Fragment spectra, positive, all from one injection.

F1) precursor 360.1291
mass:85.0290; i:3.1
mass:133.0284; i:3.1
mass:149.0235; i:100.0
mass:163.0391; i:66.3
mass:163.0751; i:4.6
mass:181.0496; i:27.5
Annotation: Ion C15H22NO9+, likely [M+NH4]+ of C15H18O9; structure open. Class: Organooxygen compounds. Energy setting: 27.5.
Annotated peaks: 149.0235 C8H5O3+; 163.0391 C9H7O3+; 163.0751 C10H11O2+; 181.0496 C9H9O4+
Candidates for C15H18O9 [M+NH4]+, with the chance of each: 15% COC(=O)c1ccccc1C(=O)OC1OC(CO)C(O)C(O)C1O (in silico); 85% not listed

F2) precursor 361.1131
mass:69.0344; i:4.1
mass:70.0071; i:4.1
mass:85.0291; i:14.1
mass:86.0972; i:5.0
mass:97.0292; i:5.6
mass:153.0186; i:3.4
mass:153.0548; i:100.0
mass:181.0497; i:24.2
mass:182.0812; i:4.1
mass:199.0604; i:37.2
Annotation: Ion C15H21O10+, likely [M+H]+ of C15H20O10; structure open. Energy setting: 27.5.
Annotated peaks: 69.0344 C4H5O+; 85.0291 C4H5O2+; 97.0292 C5H5O2+; 153.0548 C8H9O3+; 181.0497 C9H9O4+; 199.0604 C9H11O5+

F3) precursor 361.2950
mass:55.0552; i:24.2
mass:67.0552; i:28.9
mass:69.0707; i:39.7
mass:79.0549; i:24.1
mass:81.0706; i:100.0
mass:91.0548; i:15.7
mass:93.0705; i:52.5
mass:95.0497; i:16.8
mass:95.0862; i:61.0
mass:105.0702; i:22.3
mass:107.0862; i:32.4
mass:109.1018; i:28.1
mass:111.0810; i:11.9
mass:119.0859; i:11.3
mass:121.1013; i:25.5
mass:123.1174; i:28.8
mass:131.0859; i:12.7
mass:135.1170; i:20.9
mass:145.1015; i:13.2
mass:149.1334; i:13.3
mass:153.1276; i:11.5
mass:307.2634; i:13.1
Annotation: Ion C20H41O5+, likely [M+H]+ of C20H40O5; structure open. Class: Prenol lipids. Energy setting: 27.5.
Annotated peaks: 55.0552 C4H7+; 67.0552 C5H7+; 69.0707 C5H9+; 79.0549 C6H7+; 81.0706 C6H9+; 91.0548 C7H7+; 93.0705 C7H9+; 95.0497 C6H7O+; 95.0862 C7H11+; 105.0702 C8H9+; 107.0862 C8H11+; 109.1018 C8H13+; 111.0810 C7H11O+; 119.0859 C9H11+; 121.1013 C9H13+; 123.1174 C9H15+; 131.0859 C10H11+; 135.1170 C10H15+; 145.1015 C11H13+; 149.1334 C11H17+; 153.1276 C10H17O+; 307.2634 C20H35O2+ (loss of 3 H2O)

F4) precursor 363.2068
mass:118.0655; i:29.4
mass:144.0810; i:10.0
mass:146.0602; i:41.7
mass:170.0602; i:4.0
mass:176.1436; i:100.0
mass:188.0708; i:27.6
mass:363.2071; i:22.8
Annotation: Best ion formula, uncertain: C23H27N2O2+. Energy setting: 27.5.
Annotated peaks: 118.0655 C8H8N+; 144.0810 C10H10N+; 146.0602 C9H8NO+; 170.0602 C11H8NO+; 176.1436 C12H18N+; 188.0708 C11H10NO2+; 363.2071 C23H27N2O2+ (precursor)

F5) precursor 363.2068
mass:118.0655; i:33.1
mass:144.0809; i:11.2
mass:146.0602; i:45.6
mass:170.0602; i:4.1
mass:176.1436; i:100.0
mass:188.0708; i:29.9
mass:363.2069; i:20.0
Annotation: Best ion formula, uncertain: C23H27N2O2+. Energy setting: 27.5.
Annotated peaks: 118.0655 C8H8N+; 144.0809 C10H10N+; 146.0602 C9H8NO+; 170.0602 C11H8NO+; 176.1436 C12H18N+; 188.0708 C11H10NO2+; 363.2069 C23H27N2O2+ (precursor)

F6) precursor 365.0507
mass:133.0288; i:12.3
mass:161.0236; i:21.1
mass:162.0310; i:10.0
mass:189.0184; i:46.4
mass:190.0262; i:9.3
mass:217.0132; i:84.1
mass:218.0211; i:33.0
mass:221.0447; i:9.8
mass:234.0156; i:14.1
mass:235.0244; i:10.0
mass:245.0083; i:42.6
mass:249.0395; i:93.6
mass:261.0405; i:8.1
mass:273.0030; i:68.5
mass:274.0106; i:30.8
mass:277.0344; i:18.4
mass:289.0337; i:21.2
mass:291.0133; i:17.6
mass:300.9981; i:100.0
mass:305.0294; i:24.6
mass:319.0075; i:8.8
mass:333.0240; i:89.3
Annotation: Composition C16H13O10+; not identified further. Energy setting: 27.5.
Annotated peaks: 133.0288 C8H5O2+; 161.0236 C9H5O3+; 162.0310 C9H6O3+•; 218.0211 C11H6O5+•; 221.0447 C11H9O5+; 234.0156 C11H6O6+•; 235.0244 C11H7O6+; 249.0395 C12H9O6+; 261.0405 C13H9O6+; 277.0344 C13H9O7+ (loss of C3H4O3); 291.0133 C13H7O8+ (loss of C3H6O2); 305.0294 C14H9O8+ (loss of C2H4O2); 333.0240 C15H9O9+ (loss of CH4O)

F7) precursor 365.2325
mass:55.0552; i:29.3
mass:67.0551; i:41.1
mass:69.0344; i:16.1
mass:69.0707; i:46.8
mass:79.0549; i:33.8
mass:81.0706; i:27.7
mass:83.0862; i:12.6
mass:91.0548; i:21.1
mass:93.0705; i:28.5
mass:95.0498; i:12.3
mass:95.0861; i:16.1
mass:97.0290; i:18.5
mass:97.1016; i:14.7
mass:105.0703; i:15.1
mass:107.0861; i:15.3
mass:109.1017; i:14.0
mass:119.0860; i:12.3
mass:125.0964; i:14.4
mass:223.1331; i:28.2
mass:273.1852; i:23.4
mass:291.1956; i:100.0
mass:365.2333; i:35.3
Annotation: Composition C21H33O5+; not identified further. Energy setting: 27.5.
Annotated peaks: 55.0552 C4H7+; 67.0551 C5H7+; 69.0344 C4H5O+; 69.0707 C5H9+; 79.0549 C6H7+; 81.0706 C6H9+; 83.0862 C6H11+; 91.0548 C7H7+; 93.0705 C7H9+; 95.0498 C6H7O+; 95.0861 C7H11+; 97.0290 C5H5O2+; 97.1016 C7H13+; 105.0703 C8H9+; 107.0861 C8H11+; 109.1017 C8H13+; 119.0860 C9H11+; 125.0964 C8H13O+; 223.1331 C13H19O3+; 273.1852 C18H25O2+ (loss of C3H8O3); 291.1956 C18H27O3+ (loss of C3H6O2); 365.2333 C21H33O5+ (precursor)

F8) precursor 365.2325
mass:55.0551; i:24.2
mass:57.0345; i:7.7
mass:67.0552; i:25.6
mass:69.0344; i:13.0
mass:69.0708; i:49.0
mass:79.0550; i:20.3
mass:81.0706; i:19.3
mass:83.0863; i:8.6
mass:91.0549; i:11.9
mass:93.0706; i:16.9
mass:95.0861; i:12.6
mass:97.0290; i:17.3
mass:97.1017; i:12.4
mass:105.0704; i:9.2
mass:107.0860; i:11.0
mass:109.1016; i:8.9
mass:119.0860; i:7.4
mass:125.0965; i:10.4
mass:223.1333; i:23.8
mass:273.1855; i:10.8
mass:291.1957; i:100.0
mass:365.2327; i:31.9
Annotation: Composition C21H33O5+; not identified further. Energy setting: 27.5.
Annotated peaks: 55.0551 C4H7+; 57.0345 C3H5O+; 67.0552 C5H7+; 69.0344 C4H5O+; 69.0708 C5H9+; 79.0550 C6H7+; 81.0706 C6H9+; 83.0863 C6H11+; 91.0549 C7H7+; 93.0706 C7H9+; 95.0861 C7H11+; 97.0290 C5H5O2+; 97.1017 C7H13+; 105.0704 C8H9+; 107.0860 C8H11+; 109.1016 C8H13+; 119.0860 C9H11+; 125.0965 C8H13O+; 223.1333 C13H19O3+; 273.1855 C18H25O2+ (loss of C3H8O3); 291.1957 C18H27O3+ (loss of C3H6O2); 365.2327 C21H33O5+ (precursor)

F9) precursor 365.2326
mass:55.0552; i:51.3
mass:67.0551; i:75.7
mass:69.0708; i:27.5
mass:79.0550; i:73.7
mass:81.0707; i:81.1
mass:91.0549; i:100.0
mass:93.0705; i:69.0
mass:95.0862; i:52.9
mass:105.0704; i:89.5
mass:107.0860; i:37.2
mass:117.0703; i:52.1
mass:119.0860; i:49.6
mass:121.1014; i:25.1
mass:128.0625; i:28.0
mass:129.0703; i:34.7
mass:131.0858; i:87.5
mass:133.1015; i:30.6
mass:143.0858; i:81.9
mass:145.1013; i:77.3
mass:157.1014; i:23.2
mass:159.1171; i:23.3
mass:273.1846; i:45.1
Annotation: Level 3: related to the [M+H]+ ion of 4-acetyloxy-8-(3-oxo-2-pent-2-enylcyclopenten-1-yl)octanoic acid, CCC=CCC1=C(CCCCC(CCC(=O)O)OC(C)=O)CCC1=O, with +CH2 (+14.0157 Da). Ion C21H33O5+, neutral C21H32O5. Suggests one more CH2 (methylated form or homolog). The link is tentative. Energy setting: 27.5.
Annotated peaks: 55.0552 C4H7+; 67.0551 C5H7+; 69.0708 C5H9+; 79.0550 C6H7+; 81.0707 C6H9+; 91.0549 C7H7+; 93.0705 C7H9+; 95.0862 C7H11+; 105.0704 C8H9+; 107.0860 C8H11+; 117.0703 C9H9+; 119.0860 C9H11+; 121.1014 C9H13+; 128.0625 C10H8+•; 129.0703 C10H9+; 131.0858 C10H11+; 133.1015 C10H13+; 143.0858 C11H11+; 145.1013 C11H13+; 157.1014 C12H13+; 159.1171 C12H15+

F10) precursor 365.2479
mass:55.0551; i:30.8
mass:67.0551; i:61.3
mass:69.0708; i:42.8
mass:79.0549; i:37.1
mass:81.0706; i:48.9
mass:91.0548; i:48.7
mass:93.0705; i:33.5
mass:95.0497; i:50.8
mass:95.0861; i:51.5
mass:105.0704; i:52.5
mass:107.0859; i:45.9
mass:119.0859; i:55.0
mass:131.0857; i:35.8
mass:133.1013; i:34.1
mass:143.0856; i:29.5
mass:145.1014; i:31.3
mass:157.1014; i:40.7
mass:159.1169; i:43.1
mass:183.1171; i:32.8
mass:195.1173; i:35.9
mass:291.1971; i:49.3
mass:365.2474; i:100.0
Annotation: Composition C25H33O2+; not identified further. Energy setting: 27.5.
Annotated peaks: 55.0551 C4H7+; 67.0551 C5H7+; 69.0708 C5H9+; 79.0549 C6H7+; 81.0706 C6H9+; 91.0548 C7H7+; 93.0705 C7H9+; 95.0497 C6H7O+; 95.0861 C7H11+; 105.0704 C8H9+; 107.0859 C8H11+; 119.0859 C9H11+; 131.0857 C10H11+; 133.1013 C10H13+; 143.0856 C11H11+; 145.1014 C11H13+; 157.1014 C12H13+; 159.1169 C12H15+; 183.1171 C14H15+; 195.1173 C15H15+; 365.2474 C25H33O2+ (precursor)

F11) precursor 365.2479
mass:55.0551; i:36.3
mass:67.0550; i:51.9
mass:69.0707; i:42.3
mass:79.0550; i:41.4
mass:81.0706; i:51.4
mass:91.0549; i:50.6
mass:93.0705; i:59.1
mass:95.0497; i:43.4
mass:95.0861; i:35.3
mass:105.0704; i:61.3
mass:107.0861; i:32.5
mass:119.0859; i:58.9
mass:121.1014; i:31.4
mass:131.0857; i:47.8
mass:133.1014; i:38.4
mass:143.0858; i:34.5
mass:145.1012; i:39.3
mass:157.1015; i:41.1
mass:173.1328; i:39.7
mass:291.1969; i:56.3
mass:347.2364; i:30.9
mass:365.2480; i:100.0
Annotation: Composition C25H33O2+; not identified further. Energy setting: 27.5.
Annotated peaks: 55.0551 C4H7+; 67.0550 C5H7+; 69.0707 C5H9+; 79.0550 C6H7+; 81.0706 C6H9+; 91.0549 C7H7+; 93.0705 C7H9+; 95.0497 C6H7O+; 95.0861 C7H11+; 105.0704 C8H9+; 107.0861 C8H11+; 119.0859 C9H11+; 121.1014 C9H13+; 131.0857 C10H11+; 133.1014 C10H13+; 143.0858 C11H11+; 145.1012 C11H13+; 157.1015 C12H13+; 173.1328 C13H17+; 347.2364 C25H31O+ (loss of H2O); 365.2480 C25H33O2+ (precursor)

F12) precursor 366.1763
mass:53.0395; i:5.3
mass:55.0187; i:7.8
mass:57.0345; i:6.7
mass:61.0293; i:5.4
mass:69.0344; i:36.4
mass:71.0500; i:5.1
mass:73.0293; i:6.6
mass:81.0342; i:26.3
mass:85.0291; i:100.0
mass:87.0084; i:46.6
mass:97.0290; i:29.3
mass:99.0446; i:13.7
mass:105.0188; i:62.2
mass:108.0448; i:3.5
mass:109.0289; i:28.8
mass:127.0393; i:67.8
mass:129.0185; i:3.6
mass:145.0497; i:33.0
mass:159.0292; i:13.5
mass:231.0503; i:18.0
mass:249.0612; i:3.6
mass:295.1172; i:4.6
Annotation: Ion C15H28NO9+, likely [M+NH4]+ of C15H24O9; structure open. Energy setting: 27.5.
Annotated peaks: 53.0395 C4H5+; 55.0187 C3H3O+; 57.0345 C3H5O+; 61.0293 C2H5O2+; 69.0344 C4H5O+; 71.0500 C4H7O+; 73.0293 C3H5O2+; 81.0342 C5H5O+; 85.0291 C4H5O2+; 87.0084 C3H3O3+; 97.0290 C5H5O2+; 99.0446 C5H7O2+; 105.0188 C3H5O4+; 109.0289 C6H5O2+; 127.0393 C6H7O3+; 145.0497 C6H9O4+; 159.0292 C6H7O5+; 295.1172 C15H19O6+ (loss of H9NO3)
Candidates for C15H24O9 [M+NH4]+, with the chance of each: 43% CCC=CCCOC1OC(COC(=O)CC(=O)O)C(O)C(O)C1O; 57% not listed

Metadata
Organism listed for the study: Toxicodendron succedaneum
MS platform: Q Exactive
Project: Reference metabolome of Toxicodendron succedaneum, several tissues, redundant spectra removed
